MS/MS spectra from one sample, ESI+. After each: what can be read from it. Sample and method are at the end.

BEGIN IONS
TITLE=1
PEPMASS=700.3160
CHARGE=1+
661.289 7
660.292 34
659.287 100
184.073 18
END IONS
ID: The ion is best explained as C39H39FN9O3+. tR 619 s.
Fragment ions: 659.287 C37H36FN8O3+ (C2H3N lost)

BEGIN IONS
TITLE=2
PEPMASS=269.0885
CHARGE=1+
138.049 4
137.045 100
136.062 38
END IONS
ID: Best structure, with high confidence: Inosine, O=c1nc[nH]c2c1ncn2C1OC(CO)C(O)C1O (C10H12N4O5, [M+H]+). Class: Purine nucleosides. (p = 0.91). tR 63 s.
Candidates for C10H12N4O5 [M+H]+, with the chance of each: Inosine, O=c1nc[nH]c2c1ncn2C1OC(CO)C(O)C1O: 91%; none of these: 9%
Fragment ions: 136.062 C7H8N2O+•; 137.045 C5H5N4O+ from *n1cnc2c(=O)nc[nH]c21

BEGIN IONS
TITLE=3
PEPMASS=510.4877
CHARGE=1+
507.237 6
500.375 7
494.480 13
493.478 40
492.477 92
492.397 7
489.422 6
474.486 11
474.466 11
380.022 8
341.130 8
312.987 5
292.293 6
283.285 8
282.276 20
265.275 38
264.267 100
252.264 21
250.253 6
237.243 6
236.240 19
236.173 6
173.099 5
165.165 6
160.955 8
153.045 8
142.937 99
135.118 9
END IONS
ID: Cer 18:1;O2/14:0, C32H63NO3, [M+H]+; ceramide by its class-specific fragments. Double-bond positions are not determined. tR 789 s.
Fragment ions: 250.253 C17H32N+; 264.267 C18H34N+; 474.466 C32H60NO+ (2 H2O lost); 492.477 C32H62NO2+ (H2O lost)

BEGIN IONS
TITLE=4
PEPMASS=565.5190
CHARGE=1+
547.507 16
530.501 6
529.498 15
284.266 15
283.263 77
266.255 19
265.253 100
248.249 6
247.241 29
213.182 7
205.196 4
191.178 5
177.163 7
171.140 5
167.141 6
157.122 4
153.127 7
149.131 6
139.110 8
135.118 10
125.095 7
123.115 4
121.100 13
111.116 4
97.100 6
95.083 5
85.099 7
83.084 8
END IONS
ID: The ion is C36H69O4+. Class: Fatty Acyls. (p = 1.00). tR 636 s.
Fragment ions: 83.084 C6H11+; 111.116 C8H15+; 121.100 C9H13+; 123.115 C9H15+; 125.095 C8H13O+; 149.131 C11H17+; 153.127 C10H17O+; 157.122 C9H17O2+; 177.163 C13H21+; 247.241 C18H31+; 265.253 C18H33O+; 283.263 C18H35O2+; 529.498 C36H65O2+ (2 H2O lost); 547.507 C36H67O3+ (H2O lost)

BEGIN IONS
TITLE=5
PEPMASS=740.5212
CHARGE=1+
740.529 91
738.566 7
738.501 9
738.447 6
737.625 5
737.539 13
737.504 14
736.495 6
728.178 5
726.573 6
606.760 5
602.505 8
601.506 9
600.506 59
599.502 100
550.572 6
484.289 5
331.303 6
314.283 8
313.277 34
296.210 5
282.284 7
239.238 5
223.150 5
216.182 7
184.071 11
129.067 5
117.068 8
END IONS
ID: Precursor ion composition C41H75NO8P+; no structure assigned. tR 794 s.
Fragment ions: 599.502 C39H67O4+; 600.506 C39H68O4+•; 740.529 C41H75NO8P+ (precursor)

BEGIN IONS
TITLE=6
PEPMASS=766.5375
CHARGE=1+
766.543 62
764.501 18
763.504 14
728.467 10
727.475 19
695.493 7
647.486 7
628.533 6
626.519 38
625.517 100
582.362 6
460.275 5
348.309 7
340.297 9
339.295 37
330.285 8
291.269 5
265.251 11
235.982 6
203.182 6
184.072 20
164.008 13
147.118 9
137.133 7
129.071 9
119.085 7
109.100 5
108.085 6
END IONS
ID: Level 4: C43H77NO8P+. tR 804 s.
Fragment ions: 109.100 C8H13+; 119.085 C9H11+; 137.133 C10H17+; 184.072 C5H15NO4P+; 265.251 C18H33O+; 348.309 C19H42NO4+; 625.517 C41H69O4+; 766.543 C43H77NO8P+ (precursor)

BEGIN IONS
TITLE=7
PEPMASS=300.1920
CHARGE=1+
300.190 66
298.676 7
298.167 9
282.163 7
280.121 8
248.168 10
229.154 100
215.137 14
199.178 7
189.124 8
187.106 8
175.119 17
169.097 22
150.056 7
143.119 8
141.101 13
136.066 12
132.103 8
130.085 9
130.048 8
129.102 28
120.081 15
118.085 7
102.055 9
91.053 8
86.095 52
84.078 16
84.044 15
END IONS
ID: C14H26N3O4+; most likely C14H25N3O4 as [M+H]+. No structure assigned. (p = 0.93). tR 123 s.
Candidates for C14H25N3O4 [M+H]+, with the chance of each: Ala-Pro-Ile, CCC(C)C(NC(=O)C1CCCN1C(=O)C(C)N)C(=O)O: 14%; Ala-Pro-Leu, CC(C)CC(NC(=O)C1CCCN1C(=O)C(C)N)C(=O)O: 7%; none of these: 79%
Fragment ions: 84.044 C4H6NO+; 102.055 C4H8NO2+; 118.085 C5H12NO2+; 120.081 C8H10N+; 129.102 C6H13N2O+; 130.085 C6H12NO2+; 141.101 C7H13N2O+; 169.097 C8H13N2O2+; 187.106 C8H15N2O3+; 215.137 C10H19N2O3+ (C4H7NO lost); 229.154 C11H21N2O3+ (C3H5NO lost); 300.190 C14H26N3O4+ (precursor)

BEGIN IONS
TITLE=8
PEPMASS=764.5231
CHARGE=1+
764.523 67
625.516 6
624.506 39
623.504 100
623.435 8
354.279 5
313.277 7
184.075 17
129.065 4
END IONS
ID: The ion is C43H75NO8P+. Class: Glycerophospholipids. (p = 0.99). tR 771 s.
Fragment ions: 184.075 C12H10NO+; 354.279 C24H36NO+; 623.504 C41H67O4+; 625.516 C41H69O4+; 764.523 C43H75NO8P+ (precursor)

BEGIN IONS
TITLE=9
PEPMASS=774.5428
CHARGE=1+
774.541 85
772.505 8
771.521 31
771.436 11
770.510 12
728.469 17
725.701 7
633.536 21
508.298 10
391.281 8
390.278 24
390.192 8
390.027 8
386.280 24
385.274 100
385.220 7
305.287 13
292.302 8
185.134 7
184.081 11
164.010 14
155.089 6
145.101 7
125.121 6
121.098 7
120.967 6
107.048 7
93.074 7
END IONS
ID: The ion is C45H77NO7P+. Class: Glycerophospholipids. (p = 0.98). tR 803 s.
Fragment ions: 145.101 C11H13+; 164.010 C4H7NO4P+; 385.274 C25H37O3+; 390.278 C27H36NO+; 633.536 C40H74O3P+; 774.541 C45H77NO7P+ (precursor)

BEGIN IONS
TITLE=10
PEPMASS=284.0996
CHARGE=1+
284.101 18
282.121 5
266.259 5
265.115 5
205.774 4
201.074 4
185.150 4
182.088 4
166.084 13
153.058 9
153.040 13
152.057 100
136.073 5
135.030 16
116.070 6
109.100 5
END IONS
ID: The ion is C10H14N5O5+. Class: Purine nucleosides. (p = 0.99). tR 70 s.
Candidates for C10H13N5O5 [M+H]+, with the chance of each: Guanosine, Nc1nc2c(ncn2C2OC(CO)C(O)C2O)c(=O)[nH]1: 7%; Crotonoside, Nc1nc(O)nc2c1ncn2C1OC(CO)C(O)C1O: 5%; Nc1nc2c(ncn2C2(O)C(O)COC2CO)c(=O)[nH]1: 3%; 7-beta-Ribofuranosylguanine, Nc1nc2ncn(C3OC(CO)C(O)C3O)c2c(=O)[nH]1: 3%; none of these: 82%
Fragment ions: 116.070 C5H10NO2+; 135.030 C5H3N4O+; 152.057 C7H8N2O2+•; 153.040 C5H5N4O2+; 284.101 C10H14N5O5+ (precursor)

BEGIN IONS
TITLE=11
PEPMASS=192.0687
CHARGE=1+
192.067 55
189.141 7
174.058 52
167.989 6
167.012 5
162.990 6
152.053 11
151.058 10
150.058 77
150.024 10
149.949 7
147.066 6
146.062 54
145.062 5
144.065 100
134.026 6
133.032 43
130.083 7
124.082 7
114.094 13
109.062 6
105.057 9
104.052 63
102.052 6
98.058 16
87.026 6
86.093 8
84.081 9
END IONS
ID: Level 3: C7H13NO3S | [M+H]+ | N-acetyl-dl-methionine or isomer | CSCCC(N=C(C)O)C(=O)O The spectrum does not separate it from CCCC(=O)NC(CS)C(=O)O. Class: Carboxylic acids and derivatives. tR 120 s.
Fragment ions: 104.052 C4H10NS+ (C3H4O3 lost); 133.032 C5H9O2S+ (C2H5NO lost); 144.065 C6H10NO3+ (CH4S lost); 146.062 C6H12NOS+ (CH2O2 lost); 150.058 C5H12NO2S+ (C2H2O lost); 174.058 C7H12NO2S+ (H2O lost); 192.067 C7H14NO3S+ (precursor)

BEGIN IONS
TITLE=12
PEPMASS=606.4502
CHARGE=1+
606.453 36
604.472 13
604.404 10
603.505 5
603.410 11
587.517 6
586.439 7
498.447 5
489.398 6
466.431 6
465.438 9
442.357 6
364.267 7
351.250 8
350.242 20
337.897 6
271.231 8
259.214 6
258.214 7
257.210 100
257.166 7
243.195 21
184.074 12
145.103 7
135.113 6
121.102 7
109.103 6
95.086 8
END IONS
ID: The ion is C32H65NO7P+. Class: Glycerophospholipids. (p = 0.98). tR 710 s.
Fragment ions: 95.086 C7H11+; 243.195 C14H27O3+; 257.210 C15H29O3+; 606.453 C32H65NO7P+ (precursor)

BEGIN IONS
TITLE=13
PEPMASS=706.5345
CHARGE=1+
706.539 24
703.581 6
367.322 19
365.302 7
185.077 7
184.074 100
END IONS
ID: C38H77NO8P+; most likely C38H76NO8P as [M+H]+. No structure assigned. Class: Glycerophospholipids. (p = 0.97). tR 678 s.
Fragment ions: 184.074 C5H15NO4P+; 367.322 C26H41N+•; 706.539 C38H77NO8P+ (precursor)

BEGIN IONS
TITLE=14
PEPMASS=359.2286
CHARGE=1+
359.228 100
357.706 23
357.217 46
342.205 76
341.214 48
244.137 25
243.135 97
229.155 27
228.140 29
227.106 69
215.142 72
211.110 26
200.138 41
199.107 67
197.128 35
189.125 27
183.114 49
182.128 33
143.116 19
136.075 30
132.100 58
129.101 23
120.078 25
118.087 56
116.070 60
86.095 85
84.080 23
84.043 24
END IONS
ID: C16H31N4O5+; most likely C16H30N4O5 as [M+H]+. No structure assigned. (p = 0.91). tR 133 s.
Fragment ions: 84.043 C4H6NO+; 84.080 C5H10N+; 86.095 C5H12N+; 116.070 C5H10NO2+; 118.087 C5H12NO2+; 129.101 C6H13N2O+; 136.075 C8H10NO+; 182.128 C9H16N3O+; 189.125 C11H15N3+•; 197.128 C10H17N2O2+; 199.107 C9H15N2O3+; 200.138 C9H18N3O2+; 211.110 C13H13N3+•; 229.155 C11H21N2O3+; 243.135 C14H17N3O+•; 359.228 C16H31N4O5+ (precursor)

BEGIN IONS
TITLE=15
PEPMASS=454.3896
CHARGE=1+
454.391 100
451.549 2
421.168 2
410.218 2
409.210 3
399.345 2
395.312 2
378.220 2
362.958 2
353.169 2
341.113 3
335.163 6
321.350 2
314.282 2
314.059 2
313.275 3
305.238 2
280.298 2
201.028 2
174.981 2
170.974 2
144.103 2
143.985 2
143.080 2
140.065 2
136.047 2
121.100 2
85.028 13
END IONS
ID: CAR 20:1, C27H51NO4, [M+H]+; acylcarnitine by its class-specific fragments. Double-bond position and branching are not determined. tR 542 s.
Fragment ions: 85.028 C4H5O2+; 121.100 C9H13+; 280.298 C19H38N+; 321.350 C23H45+; 399.345 C24H47O4+ (C3H5N lost); 454.391 C27H52NO4+ (precursor)

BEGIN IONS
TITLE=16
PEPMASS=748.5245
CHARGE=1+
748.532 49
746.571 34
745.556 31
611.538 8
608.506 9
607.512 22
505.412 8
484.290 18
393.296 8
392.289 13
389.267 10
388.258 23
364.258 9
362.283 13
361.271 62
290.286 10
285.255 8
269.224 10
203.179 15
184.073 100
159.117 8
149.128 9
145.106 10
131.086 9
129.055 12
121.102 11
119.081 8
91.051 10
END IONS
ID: The ion is C43H75NO7P+. Class: Glycerophospholipids. (p = 1.00). tR 770 s.
Fragment ions: 121.102 C9H13+; 129.055 C6H9O3+; 131.086 C10H11+; 159.117 C12H15+; 184.073 C5H15NO4P+; 203.179 C15H23+; 361.271 C23H37O3+; 362.283 C26H36N+; 364.258 C18H39NO4P+; 388.258 C20H39NO4P+; 389.267 C24H37O4+; 392.289 C24H40O4+•; 611.538 C41H71O3+; 748.532 C43H75NO7P+ (precursor)

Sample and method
Organism or sample type: Mus musculus
Mass spectrometer: maXis
Sample metadata: genotype: Iga knockout; time: 6 months; strain: C57Bl/6; extract: ethanol-water (9:1); material: feces; health: NASH, obesity, no IgA; method: reverse phase C18, ESI positive, maXis Impact HD; antibiotics: none; treatment: high-fat diet
Data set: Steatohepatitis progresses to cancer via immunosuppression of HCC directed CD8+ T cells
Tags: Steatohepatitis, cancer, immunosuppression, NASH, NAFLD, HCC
